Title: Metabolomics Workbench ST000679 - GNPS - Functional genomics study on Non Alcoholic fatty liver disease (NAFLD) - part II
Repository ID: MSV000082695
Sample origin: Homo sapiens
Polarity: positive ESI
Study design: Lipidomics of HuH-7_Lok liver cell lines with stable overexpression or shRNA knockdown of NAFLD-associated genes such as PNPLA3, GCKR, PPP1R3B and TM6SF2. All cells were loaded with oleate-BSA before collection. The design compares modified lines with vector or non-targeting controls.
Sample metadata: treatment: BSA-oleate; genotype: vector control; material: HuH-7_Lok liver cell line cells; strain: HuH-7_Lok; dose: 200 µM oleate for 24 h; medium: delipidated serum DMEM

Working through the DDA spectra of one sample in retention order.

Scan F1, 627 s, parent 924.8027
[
205.1947 ... 3 C15H25+
271.2418 ... 5 C20H31+
289.2525 ... 5 C20H33O+
313.2722 ... 9 C19H37O3+
339.2893 ... 7 C21H39O3+
547.4731 ... 2
573.4869 ... 12 C37H65O4+
575.5023 ... 16 C37H67O4+
577.5175 ... 25 C37H69O4+
599.5025 ... 4 C39H67O4+
601.5175 ... 62 C39H69O4+
603.5330 ... 17 C39H71O4+
625.5185 ... 27 C41H69O4+
627.5345 ... 17 C41H71O4+
629.5488 ... 2
651.5345 ... 14 C43H71O4+
653.5509 ... 6 C43H73O4+
655.5649 ... 27 C43H75O4+
889.7653 ... 5 C59H101O5+ (H2O + NH3 lost)
907.7744 ... 30 C59H103O6+ (NH3 lost)
921.8385 ... 3
924.7991 ... 100 C59H106NO6+ (precursor)
]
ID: triacylglycerol; TG 56:6; C59H102O6; [M+NH4]+.

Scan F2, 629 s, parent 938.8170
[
289.2499 ... 1
339.2889 ... 3 C21H39O3+
575.4980 ... 2
587.5014 ... 2 C38H67O4+
589.5113 ... 3
591.5287 ... 3
601.5174 ... 2 C39H69O4+
603.5314 ... 17 C39H71O4+
613.5183 ... 4 C40H69O4+
615.5329 ... 23 C40H71O4+
617.5513 ... 2 C40H73O4+
627.5316 ... 5 C41H71O4+
629.5472 ... 8 C41H73O4+
639.5336 ... 15 C42H71O4+
641.5469 ... 3 C42H73O4+
651.5358 ... 1 C43H71O4+
653.5511 ... 2 C43H73O4+
665.5491 ... 1 C44H73O4+
667.5648 ... 2 C44H75O4+
903.7813 ... 2 C60H103O5+ (H2O + NH3 lost)
921.7869 ... 15 C60H105O6+ (NH3 lost)
938.8124 ... 100 C60H108NO6+ (precursor)
]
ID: Level 3: TG 57:6 | C60H104O6 | [M+NH4]+. Only the total of carbons and double bonds is known.

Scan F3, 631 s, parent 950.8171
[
205.1944 ... 1
271.2416 ... 2 C20H31+
289.2527 ... 2 C20H33O+
311.2376 ... 1
339.2882 ... 6 C21H39O3+
363.2880 ... 1
573.4874 ... 1
601.5164 ... 3 C39H69O4+
603.5329 ... 5 C39H71O4+
605.5489 ... 11 C39H73O4+
625.5206 ... 1
627.5336 ... 38 C41H71O4+
629.5480 ... 3 C41H73O4+
649.5151 ... 3 C43H69O4+
651.5331 ... 10 C43H71O4+
653.5480 ... 1
677.5471 ... 1
681.5815 ... 2 C45H77O4+
915.7777 ... 1
933.7881 ... 11 C61H105O6+ (NH3 lost)
947.7788 ... 1
950.8145 ... 100 C61H108NO6+ (precursor)
]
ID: Lipid: TG 58:7 (C61H104O6, [M+NH4]+).

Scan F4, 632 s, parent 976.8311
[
116.1439 ... 1 C7H18N+
271.2424 ... 1 C20H31+
289.2505 ... 1 C20H33O+
311.2385 ... 1 C22H31O+
339.2885 ... 1 C21H39O3+
365.3062 ... 1 C23H41O3+
599.5016 ... 1 C39H67O4+
603.5349 ... 1 C39H71O4+
625.5156 ... 2 C41H69O4+
627.5334 ... 4 C41H71O4+
629.5503 ... 5 C41H73O4+
631.5665 ... 10 C41H75O4+
649.5176 ... 2 C43H69O4+
651.5341 ... 2 C43H71O4+
653.5515 ... 10 C43H73O4+
655.5643 ... 2 C43H75O4+
677.5434 ... 6
679.5678 ... 1 C45H75O4+
703.5624 ... 1 C47H75O4+
705.5850 ... 1 C47H77O4+
959.8011 ... 8 C63H107O6+ (NH3 lost)
976.8325 ... 100 C63H110NO6+ (precursor)
]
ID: Lipid: TG 60:8 (C63H106O6, [M+NH4]+).

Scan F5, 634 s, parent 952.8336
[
205.1948 ... 1
271.2414 ... 2 C20H31+
289.2514 ... 3 C20H33O+
339.2883 ... 5 C21H39O3+
365.3026 ... 2 C23H41O3+
575.5017 ... 6 C37H67O4+
577.5173 ... 3 C37H69O4+
601.5170 ... 7 C39H69O4+
603.5329 ... 6 C39H71O4+
625.5193 ... 1
627.5333 ... 16 C41H71O4+
629.5490 ... 42 C41H73O4+
631.5615 ... 2 C41H75O4+
653.5492 ... 22 C43H73O4+
655.5630 ... 8 C43H75O4+
679.5622 ... 2 C45H75O4+
681.5810 ... 4 C45H77O4+
917.7979 ... 3 C61H105O5+ (H2O + NH3 lost)
935.8051 ... 24 C61H107O6+ (NH3 lost)
949.7897 ... 1
952.8293 ... 100 C61H110NO6+ (precursor)
]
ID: Lipid: TG 58:6 (C61H106O6, [M+NH4]+).

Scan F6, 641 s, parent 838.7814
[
537.4870 ... 14 C34H65O4+
551.4983 ... 36
565.5165 ... 63 C36H69O4+
579.5330 ... 11 C37H71O4+
593.5520 ... 3 C38H73O4+
838.7794 ... 100 C52H104NO6+ (precursor)
]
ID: Ion C52H104NO6+, likely [M+NH4]+ of C52H100O6; structure open.

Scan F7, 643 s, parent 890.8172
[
265.2518 ... 3
563.5036 ... 7 C36H67O4+
565.5194 ... 11 C36H69O4+
575.5021 ... 3
577.5197 ... 15 C37H69O4+
589.5192 ... 14 C38H69O4+
591.5331 ... 100 C38H71O4+
593.5453 ... 2
603.5339 ... 68 C39H71O4+
605.5491 ... 16 C39H73O4+
617.5502 ... 20 C40H73O4+
619.5659 ... 5 C40H75O4+
631.5656 ... 5 C41H75O4+
873.7909 ... 6 C56H105O6+ (NH3 lost)
887.9665 ... 2
890.8153 ... 89 C56H108NO6+ (precursor)
]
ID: Level 3: TG 53:2 | C56H104O6 | [M+NH4]+.

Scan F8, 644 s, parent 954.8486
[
265.2521 ... 5 C18H33O+
271.2416 ... 4 C20H31+
289.2531 ... 7 C20H33O+
299.2728 ... 9 C22H35+
317.2834 ... 16 C22H37O+
339.2892 ... 16 C21H39O3+
343.2999 ... 4 C24H39O+
367.3208 ... 5 C23H43O3+
577.5176 ... 27 C37H69O4+
601.5197 ... 6 C39H69O4+
603.5322 ... 58 C39H71O4+
627.5337 ... 24 C41H71O4+
629.5485 ... 37 C41H73O4+
631.5637 ... 47 C41H75O4+
655.5632 ... 70 C43H75O4+
657.5875 ... 11
681.5810 ... 20 C45H77O4+
683.5971 ... 4 C45H79O4+
919.8116 ... 22 C61H107O5+ (H2O + NH3 lost)
937.8197 ... 78 C61H109O6+ (NH3 lost)
951.7986 ... 7
954.8467 ... 100 C61H112NO6+ (precursor)
]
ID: triacylglycerol; TG 58:5; C61H108O6; [M+NH4]+.

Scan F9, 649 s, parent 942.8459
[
289.2518 ... 1 C20H33O+
317.2838 ... 1 C22H37O+
339.2899 ... 1 C21H39O3+
565.5182 ... 2 C36H69O4+
591.5336 ... 13 C38H71O4+
603.5347 ... 2 C39H71O4+
605.5486 ... 7 C39H73O4+
615.5313 ... 4 C40H71O4+
617.5502 ... 5 C40H73O4+
619.5653 ... 14 C40H75O4+
627.5313 ... 3 C41H71O4+
629.5467 ... 4 C41H73O4+
631.5645 ... 2 C41H75O4+
641.5499 ... 6 C42H73O4+
643.5645 ... 19 C42H75O4+
645.5820 ... 1 C42H77O4+
655.5631 ... 11 C43H75O4+
657.5799 ... 1 C43H77O4+
669.5817 ... 3 C44H77O4+
907.8076 ... 3 C60H107O5+ (H2O + NH3 lost)
925.8211 ... 11 C60H109O6+ (NH3 lost)
942.8481 ... 100 C60H112NO6+ (precursor)
]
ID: triacylglycerol; TG 57:4; C60H108O6; [M+NH4]+.

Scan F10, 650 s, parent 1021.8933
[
59.0624 ... 2
657.5795 ... 1
696.5859 ... 1
721.5953 ... 1
722.6209 ... 1
722.6390 ... 1
935.8104 ... 1 C61H107O6+ (C4H10N2 lost)
936.8055 ... 16 C60H106NO6+ (C5H11N lost)
939.7869 ... 1
961.7836 ... 2
961.8256 ... 3 C63H109O6+ (C2H8N2 lost)
961.8693 ... 1 C63H113N2O4+ (C2H4O2 lost)
963.8016 ... 1
963.8463 ... 4 C62H111N2O5+ (C3H6O lost)
1004.8676 ... 1
1004.9131 ... 1
1021.8880 ... 100 C65H117N2O6+ (precursor)
]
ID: Composition C65H117N2O6+; not identified further. Another ion of the same compound would help confirm this.

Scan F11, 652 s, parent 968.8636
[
339.2886 ... 1 C21H39O3+
343.3022 ... 1
591.5325 ... 10 C38H71O4+
603.5327 ... 1 C39H71O4+
605.5482 ... 3 C39H73O4+
617.5475 ... 5 C40H73O4+
619.5676 ... 1 C40H75O4+
627.5283 ... 1
631.5640 ... 3 C41H75O4+
641.5452 ... 3
643.5629 ... 3 C42H75O4+
645.5788 ... 7 C42H77O4+
655.5611 ... 4 C43H75O4+
659.5953 ... 2 C43H79O4+
667.5645 ... 2 C44H75O4+
669.5778 ... 12 C44H77O4+
681.5775 ... 5 C45H77O4+
683.5963 ... 1 C45H79O4+
695.5963 ... 1 C46H79O4+
933.8226 ... 2 C62H109O5+ (H2O + NH3 lost)
951.8352 ... 14 C62H111O6+ (NH3 lost)
968.8616 ... 100 C62H114NO6+ (precursor)
]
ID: triacylglycerol; TG 59:5; C62H110O6; [M+NH4]+.

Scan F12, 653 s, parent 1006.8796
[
339.2887 ... 2 C21H39O3+
343.2992 ... 1 C24H39O+
601.5176 ... 1 C39H69O4+
603.5331 ... 1 C39H71O4+
627.5337 ... 4 C41H71O4+
629.5486 ... 13 C41H73O4+
631.5612 ... 2
653.5490 ... 2 C43H73O4+
655.5644 ... 11 C43H75O4+
657.5806 ... 3 C43H77O4+
659.5938 ... 2 C43H79O4+
679.5648 ... 3 C45H75O4+
681.5800 ... 8 C45H77O4+
683.5960 ... 18 C45H79O4+
685.6133 ... 1 C45H81O4+
707.5956 ... 12 C47H79O4+
709.6080 ... 1 C47H81O4+
733.6123 ... 2 C49H81O4+
971.8362 ... 2 C65H111O5+ (H2O + NH3 lost)
989.8519 ... 22 C65H113O6+ (NH3 lost)
1003.6579 ... 1
1006.8767 ... 100 C65H116NO6+ (precursor)
]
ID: triacylglycerol; TG 62:7; C65H112O6; [M+NH4]+.
